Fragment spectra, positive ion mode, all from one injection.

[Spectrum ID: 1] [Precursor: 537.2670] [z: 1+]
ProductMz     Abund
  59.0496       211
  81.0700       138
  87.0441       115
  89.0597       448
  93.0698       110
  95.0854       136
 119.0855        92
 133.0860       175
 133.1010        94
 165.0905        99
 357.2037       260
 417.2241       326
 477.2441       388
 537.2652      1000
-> C26H42NaO10+; most likely C26H42O10 as [M+Na]+. No structure assigned. Estimated probability 0.97. tR 357 s.
Peak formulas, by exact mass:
  537.2652 = C26H42NaO10+ precursor
  477.2441 = C24H38NaO8+ (loss of C2H4O2)
  417.2241 = C22H34NaO6+ (loss of C4H8O4)
  357.2037 = C20H30NaO4+ (loss of C6H12O6)
  165.0905 = C10H13O2+
  119.0855 = C9H11+
  95.0854 = C7H11+
  93.0698 = C7H9+
  89.0597 = C4H9O2+
  87.0441 = C4H7O2+
  81.0700 = C6H9+
  59.0496 = C3H7O+

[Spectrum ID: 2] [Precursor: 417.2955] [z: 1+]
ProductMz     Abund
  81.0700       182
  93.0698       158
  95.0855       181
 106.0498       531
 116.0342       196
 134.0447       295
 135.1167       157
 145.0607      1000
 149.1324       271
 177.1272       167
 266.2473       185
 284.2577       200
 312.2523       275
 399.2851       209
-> C21H41N2O6+; most likely C21H40N2O6 as [M+H]+. No structure assigned. Estimated probability 0.95. tR 355 s.
Structure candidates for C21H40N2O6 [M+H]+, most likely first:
  CCCCCCCCCCCCCC(O)CC(=O)NCC(=O)NC(CO)C(=O)O (in silico): 0.15
  CC(C)CCCCCCCCCCC(O)CC(=O)NCC(=O)NC(CO)C(=O)O (in silico): 0.06
  not listed: 0.79
Peak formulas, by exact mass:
  399.2851 = C21H39N2O5+ (loss of H2O)
  312.2523 = C18H34NO3+ (loss of C3H7NO3)
  284.2577 = C17H34NO2+ (loss of C4H7NO4)
  266.2473 = C17H32NO+ (loss of C4H9NO5)
  177.1272 = C12H17O+
  149.1324 = C11H17+
  145.0607 = C5H9N2O3+
  135.1167 = C10H15+
  134.0447 = C4H8NO4+
  116.0342 = C4H6NO3+
  106.0498 = C3H8NO3+
  95.0855 = C7H11+
  93.0698 = C7H9+
  81.0700 = C6H9+

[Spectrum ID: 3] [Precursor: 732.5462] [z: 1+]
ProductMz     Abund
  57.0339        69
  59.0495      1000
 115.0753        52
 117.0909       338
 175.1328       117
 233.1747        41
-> PPG (12), CC(O)COC(C)COC(C)COC(C)COC(C)COC(C)COC(C)COC(C)COC(C)COC(C)COC(C)COC(C)CO; C36H74O13, [M+NH4]+. No standard was run. Estimated probability 0.95. tR 346 s.
Structure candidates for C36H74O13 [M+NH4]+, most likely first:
  PPG (12), CC(O)COC(C)COC(C)COC(C)COC(C)COC(C)COC(C)COC(C)COC(C)COC(C)COC(C)COC(C)CO: 0.95
  not listed: 0.05
Peak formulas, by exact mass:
  233.1747 = C12H25O4+
  175.1328 = C9H19O3+
  117.0909 = C6H13O2+
  115.0753 = C6H11O2+
  59.0495 = C3H7O+
  57.0339 = C3H5O+

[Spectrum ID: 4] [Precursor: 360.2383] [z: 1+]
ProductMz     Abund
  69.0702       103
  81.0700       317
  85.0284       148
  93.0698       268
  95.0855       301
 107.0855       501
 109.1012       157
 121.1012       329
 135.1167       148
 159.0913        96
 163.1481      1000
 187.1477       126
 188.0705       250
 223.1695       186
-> The ion is C18H34NO6+. Estimated probability 0.99. tR 352 s.
Peak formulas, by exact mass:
  223.1695 = C14H23O2+ (loss of C4H11NO4)
  188.0705 = C11H10NO2+ (loss of C7H24O4)
  187.1477 = C14H19+ (loss of C4H15NO6)
  163.1481 = C12H19+ (loss of C6H15NO6)
  135.1167 = C10H15+
  121.1012 = C9H13+
  109.1012 = C8H13+
  107.0855 = C8H11+
  95.0855 = C7H11+
  93.0698 = C7H9+
  85.0284 = C4H5O2+
  81.0700 = C6H9+
  69.0702 = C5H9+

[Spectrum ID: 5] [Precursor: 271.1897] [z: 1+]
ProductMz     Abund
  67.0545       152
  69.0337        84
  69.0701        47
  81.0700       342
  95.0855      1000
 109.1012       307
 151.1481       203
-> C15H27O4+; most likely C15H26O4 as [M+H]+. No structure assigned. Estimated probability 0.90. tR 351 s.
Peak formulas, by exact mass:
  151.1481 = C11H19+ (loss of C4H8O4)
  109.1012 = C8H13+ (loss of C7H14O4)
  95.0855 = C7H11+ (loss of C8H16O4)
  81.0700 = C6H9+ (loss of C9H18O4)
  69.0701 = C5H9+
  69.0337 = C4H5O+
  67.0545 = C5H7+

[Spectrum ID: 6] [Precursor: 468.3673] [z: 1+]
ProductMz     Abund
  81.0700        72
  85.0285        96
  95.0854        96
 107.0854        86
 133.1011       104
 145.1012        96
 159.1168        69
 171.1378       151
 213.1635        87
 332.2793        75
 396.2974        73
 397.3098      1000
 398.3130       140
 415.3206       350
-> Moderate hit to trihydroxycholestanoic acid, CC(CCCC(C)C1CCC2C3C(O)CC4CC(O)CCC4(C)C3CC(O)C12C)C(=O)O; C27H46O5 as [M+NH4]+. The formula is firmer than the structure. tR 347 s.
Peak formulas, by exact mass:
  415.3206 = C27H43O3+ (loss of 2 H2O + NH3)
  397.3098 = C27H41O2+ (loss of H9NO3)
  213.1635 = C16H21+
  159.1168 = C12H15+
  145.1012 = C11H13+
  107.0854 = C8H11+
  95.0854 = C7H11+
  81.0700 = C6H9+

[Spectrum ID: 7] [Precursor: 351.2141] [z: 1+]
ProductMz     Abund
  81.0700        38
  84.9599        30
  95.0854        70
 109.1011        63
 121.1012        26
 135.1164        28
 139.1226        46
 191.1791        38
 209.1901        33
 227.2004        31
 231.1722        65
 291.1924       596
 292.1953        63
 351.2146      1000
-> C18H32NaO5+; most likely C18H32O5 as [M+Na]+. No structure assigned. Estimated probability 0.95. tR 357 s.
Peak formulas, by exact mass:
  351.2146 = C18H32NaO5+ precursor
  291.1924 = C16H28NaO3+ (loss of C2H4O2)
  231.1722 = C14H24NaO+ (loss of C4H8O4)
  227.2004 = C14H27O2+ (loss of C4H5NaO3)
  209.1901 = C14H25O+ (loss of C4H7NaO4)
  191.1791 = C14H23+ (loss of C4H9NaO5)
  135.1164 = C10H15+
  121.1012 = C9H13+
  109.1011 = C8H13+
  95.0854 = C7H11+
  81.0700 = C6H9+

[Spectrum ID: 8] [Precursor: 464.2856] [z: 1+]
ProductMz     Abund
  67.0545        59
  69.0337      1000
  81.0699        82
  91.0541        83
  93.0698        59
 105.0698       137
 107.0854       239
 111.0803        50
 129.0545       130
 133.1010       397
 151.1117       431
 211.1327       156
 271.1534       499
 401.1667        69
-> C22H42NO9+; most likely C22H38O9 as [M+NH4]+. No structure assigned. Estimated probability 0.99. tR 351 s.
Peak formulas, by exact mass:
  271.1534 = C14H23O5+ (loss of C8H19NO4)
  211.1327 = C12H19O3+
  151.1117 = C10H15O+
  129.0545 = C6H9O3+
  111.0803 = C7H11O+
  107.0854 = C8H11+
  105.0698 = C8H9+
  93.0698 = C7H9+
  91.0541 = C7H7+
  81.0699 = C6H9+
  69.0337 = C4H5O+
  67.0545 = C5H7+

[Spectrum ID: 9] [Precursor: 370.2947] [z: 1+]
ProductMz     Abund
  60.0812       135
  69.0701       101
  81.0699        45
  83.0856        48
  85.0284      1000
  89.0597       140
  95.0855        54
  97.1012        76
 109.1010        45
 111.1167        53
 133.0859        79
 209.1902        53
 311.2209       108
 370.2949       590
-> [M+H]+ of CAR 14:1, C21H39NO4 (rule-based lipid annotation). tR 359 s.
Peak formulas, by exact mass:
  370.2949 = C21H40NO4+ precursor
  311.2209 = C18H31O4+ (loss of C3H9N)
  209.1902 = C14H25O+ (loss of C7H15NO3)
  111.1167 = C8H15+
  109.1010 = C8H13+
  97.1012 = C7H13+
  95.0855 = C7H11+
  85.0284 = C4H5O2+
  83.0856 = C6H11+
  81.0699 = C6H9+
  69.0701 = C5H9+
  60.0812 = C3H10N+

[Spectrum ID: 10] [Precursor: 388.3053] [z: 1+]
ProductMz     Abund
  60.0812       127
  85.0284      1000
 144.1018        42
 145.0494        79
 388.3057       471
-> Lipid: CAR 14:0;O (C21H41NO5, [M+H]+). The places of the oxygens and of any double bond are not determined. tR 346 s.
Peak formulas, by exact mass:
  388.3057 = C21H42NO5+ precursor
  145.0494 = C6H9O4+
  144.1018 = C7H14NO2+
  85.0284 = C4H5O2+
  60.0812 = C3H10N+

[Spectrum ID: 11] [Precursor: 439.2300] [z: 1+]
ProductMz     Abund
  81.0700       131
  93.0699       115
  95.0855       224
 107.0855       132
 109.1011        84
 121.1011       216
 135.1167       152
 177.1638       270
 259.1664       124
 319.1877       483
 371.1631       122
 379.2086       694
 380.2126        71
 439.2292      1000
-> C21H36NaO8+; most likely C21H36O8 as [M+Na]+. No structure assigned. Estimated probability 0.97. tR 355 s.
Peak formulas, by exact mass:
  439.2292 = C21H36NaO8+ precursor
  379.2086 = C19H32NaO6+ (loss of C2H4O2)
  319.1877 = C17H28NaO4+ (loss of C4H8O4)
  259.1664 = C15H24NaO2+ (loss of C6H12O6)
  177.1638 = C13H21+
  135.1167 = C10H15+
  121.1011 = C9H13+
  109.1011 = C8H13+
  107.0855 = C8H11+
  95.0855 = C7H11+
  93.0699 = C7H9+
  81.0700 = C6H9+

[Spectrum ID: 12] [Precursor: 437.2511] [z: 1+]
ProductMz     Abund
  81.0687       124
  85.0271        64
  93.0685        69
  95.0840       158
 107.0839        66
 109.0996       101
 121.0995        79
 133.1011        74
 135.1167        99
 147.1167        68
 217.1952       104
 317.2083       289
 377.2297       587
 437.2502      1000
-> C22H38NaO7+; most likely C22H38O7 as [M+Na]+. No structure assigned. Estimated probability 0.97. tR 366 s.
Peak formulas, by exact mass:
  437.2502 = C22H38NaO7+ precursor
  377.2297 = C20H34NaO5+ (loss of C2H4O2)
  317.2083 = C18H30NaO3+ (loss of C4H8O4)
  217.1952 = C16H25+
  147.1167 = C11H15+
  135.1167 = C10H15+

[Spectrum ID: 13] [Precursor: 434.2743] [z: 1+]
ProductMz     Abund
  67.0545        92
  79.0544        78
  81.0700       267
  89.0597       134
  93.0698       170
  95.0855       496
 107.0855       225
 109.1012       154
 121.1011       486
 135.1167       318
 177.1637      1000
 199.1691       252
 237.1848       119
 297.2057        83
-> C21H40NO8+; most likely C21H36O8 as [M+NH4]+. No structure assigned. Class: Carboxylic acids and derivatives. Estimated probability 0.98. tR 353 s.
Peak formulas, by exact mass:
  297.2057 = C17H29O4+ (loss of C4H11NO4)
  237.1848 = C15H25O2+ (loss of C6H15NO6)
  199.1691 = C12H23O2+
  177.1637 = C13H21+
  135.1167 = C10H15+
  121.1011 = C9H13+
  109.1012 = C8H13+
  107.0855 = C8H11+
  95.0855 = C7H11+
  93.0698 = C7H9+
  89.0597 = C4H9O2+
  81.0700 = C6H9+
  79.0544 = C6H7+
  67.0545 = C5H7+

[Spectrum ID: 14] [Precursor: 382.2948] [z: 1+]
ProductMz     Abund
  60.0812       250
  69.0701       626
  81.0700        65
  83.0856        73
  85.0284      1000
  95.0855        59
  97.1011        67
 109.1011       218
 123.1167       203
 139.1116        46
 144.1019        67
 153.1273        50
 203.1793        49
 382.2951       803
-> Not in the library, but it fragments like CAR 18:2 offset by -42.0470 = -C3H6. Ion C22H40NO4+, neutral C22H39NO4. Likely change: C3H6 fewer (shorter chain). The link is tentative. tR 349 s.
Peak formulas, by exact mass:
  382.2951 = C22H40NO4+ precursor
  203.1793 = C15H23+ (loss of C7H17NO4)
  144.1019 = C7H14NO2+
  123.1167 = C9H15+
  109.1011 = C8H13+
  97.1011 = C7H13+
  95.0855 = C7H11+
  85.0284 = C4H5O2+
  83.0856 = C6H11+
  81.0700 = C6H9+
  69.0701 = C5H9+
  60.0812 = C3H10N+

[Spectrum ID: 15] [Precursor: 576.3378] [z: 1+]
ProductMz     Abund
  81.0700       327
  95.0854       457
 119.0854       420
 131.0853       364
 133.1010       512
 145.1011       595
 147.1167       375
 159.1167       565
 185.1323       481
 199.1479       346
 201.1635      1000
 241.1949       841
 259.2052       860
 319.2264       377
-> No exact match. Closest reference: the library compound, C=C1C(OC2OC(CO)C(O)C(O)C2O)CC2C(C)(C)C(O)CCC2(C)C1CCC(C)=CCOC(=O)CC(=O)O ([M+NH4]+ 588.3378), shifted by -12.0000 (-C). Formula C28H46O11, [M+NH4]+. Treat the relationship as a lead only. tR 349 s.
Peak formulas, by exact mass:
  241.1949 = C18H25+
  201.1635 = C15H21+
  199.1479 = C15H19+
  185.1323 = C14H17+
  159.1167 = C12H15+
  147.1167 = C11H15+
  145.1011 = C11H13+
  131.0853 = C10H11+
  119.0854 = C9H11+
  95.0854 = C7H11+
  81.0700 = C6H9+

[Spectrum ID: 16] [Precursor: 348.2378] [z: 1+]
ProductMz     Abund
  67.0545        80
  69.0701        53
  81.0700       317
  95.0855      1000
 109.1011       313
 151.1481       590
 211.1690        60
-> C17H34NO6+; most likely C17H30O6 as [M+NH4]+. No structure assigned. Estimated probability 1.00. tR 346 s.
Structure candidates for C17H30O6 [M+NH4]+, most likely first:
  (3,7-diacetyloxy-2,8-dimethylnonan-5-yl) acetate, CC(=O)OC(CC(OC(C)=O)C(C)C)CC(OC(C)=O)C(C)C: 0.11
  2,2-bis(acetyloxymethyl)nonyl acetate, CCCCCCCC(COC(C)=O)(COC(C)=O)COC(C)=O: 0.04
  not listed: 0.85
Peak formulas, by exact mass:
  211.1690 = C13H23O2+ (loss of C4H11NO4)
  151.1481 = C11H19+ (loss of C6H15NO6)
  109.1011 = C8H13+
  95.0855 = C7H11+
  81.0700 = C6H9+
  69.0701 = C5H9+
  67.0545 = C5H7+

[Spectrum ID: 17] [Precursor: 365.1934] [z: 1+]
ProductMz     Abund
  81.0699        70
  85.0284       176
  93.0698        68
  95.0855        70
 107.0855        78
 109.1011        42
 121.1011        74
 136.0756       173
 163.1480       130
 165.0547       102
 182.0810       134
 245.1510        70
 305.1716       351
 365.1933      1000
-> C18H30NaO6+; most likely C18H30O6 as [M+Na]+. No structure assigned. Estimated probability 0.99. tR 357 s.
Structure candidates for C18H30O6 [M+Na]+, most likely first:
  (5,9-diacetyloxycyclododecyl) acetate, CC(=O)OC1CCCC(OC(C)=O)CCCC(OC(C)=O)CCC1: 0.24
  not listed: 0.76
Peak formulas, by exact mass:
  365.1933 = C18H30NaO6+ precursor
  305.1716 = C16H26NaO4+ (loss of C2H4O2)
  245.1510 = C14H22NaO2+ (loss of C4H8O4)
  165.0547 = C9H9O3+
  163.1480 = C12H19+
  121.1011 = C9H13+
  109.1011 = C8H13+
  107.0855 = C8H11+
  95.0855 = C7H11+
  93.0698 = C7H9+
  85.0284 = C4H5O2+
  81.0699 = C6H9+

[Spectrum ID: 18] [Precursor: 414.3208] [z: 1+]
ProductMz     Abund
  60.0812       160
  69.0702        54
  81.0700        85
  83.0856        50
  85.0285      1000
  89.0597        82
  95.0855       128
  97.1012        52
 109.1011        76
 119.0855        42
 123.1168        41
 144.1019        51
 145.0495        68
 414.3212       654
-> [M+H]+ of CAR 16:1;O, C23H43NO5 (rule-based lipid annotation). The places of the oxygens and of any double bond are not determined. tR 365 s.
Peak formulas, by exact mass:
  414.3212 = C23H44NO5+ precursor
  145.0495 = C6H9O4+
  144.1019 = C7H14NO2+
  123.1168 = C9H15+
  119.0855 = C9H11+
  109.1011 = C8H13+
  97.1012 = C7H13+
  95.0855 = C7H11+
  85.0285 = C4H5O2+
  83.0856 = C6H11+
  81.0700 = C6H9+
  69.0702 = C5H9+
  60.0812 = C3H10N+

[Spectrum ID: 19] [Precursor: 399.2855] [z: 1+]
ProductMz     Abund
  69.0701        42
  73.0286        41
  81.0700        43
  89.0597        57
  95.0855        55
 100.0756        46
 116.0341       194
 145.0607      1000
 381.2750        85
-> The ion is C21H39N2O5+. Estimated probability 0.92. tR 358 s.
Peak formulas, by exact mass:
  381.2750 = C21H37N2O4+ (loss of H2O)
  145.0607 = C5H9N2O3+
  116.0341 = C4H6NO3+
  100.0756 = C5H10NO+
  95.0855 = C7H11+
  81.0700 = C6H9+
  73.0286 = C3H5O2+
  69.0701 = C5H9+

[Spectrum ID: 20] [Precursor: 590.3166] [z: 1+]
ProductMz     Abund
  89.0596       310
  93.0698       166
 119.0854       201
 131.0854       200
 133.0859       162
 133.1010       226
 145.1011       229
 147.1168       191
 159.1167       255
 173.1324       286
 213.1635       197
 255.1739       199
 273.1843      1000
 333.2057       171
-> C28H48NO12+; most likely C28H44O12 as [M+NH4]+. No structure assigned. Estimated probability 0.97. tR 347 s.
Peak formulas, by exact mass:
  333.2057 = C20H29O4+
  273.1843 = C18H25O2+
  255.1739 = C18H23O+
  213.1635 = C16H21+
  173.1324 = C13H17+
  159.1167 = C12H15+
  147.1168 = C11H15+
  145.1011 = C11H13+
  131.0854 = C10H11+
  119.0854 = C9H11+
  93.0698 = C7H9+
  89.0596 = C4H9O2+

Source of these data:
Organism or sample type: Homo sapiens
MS platform: Q Exactive
Study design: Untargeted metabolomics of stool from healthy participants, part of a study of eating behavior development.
Method: C18 RP-UHPLC, Q Exactive, positive mode
Extract: ethanol-water (9:1)
Material: stool
Clinical group: healthy
Dataset: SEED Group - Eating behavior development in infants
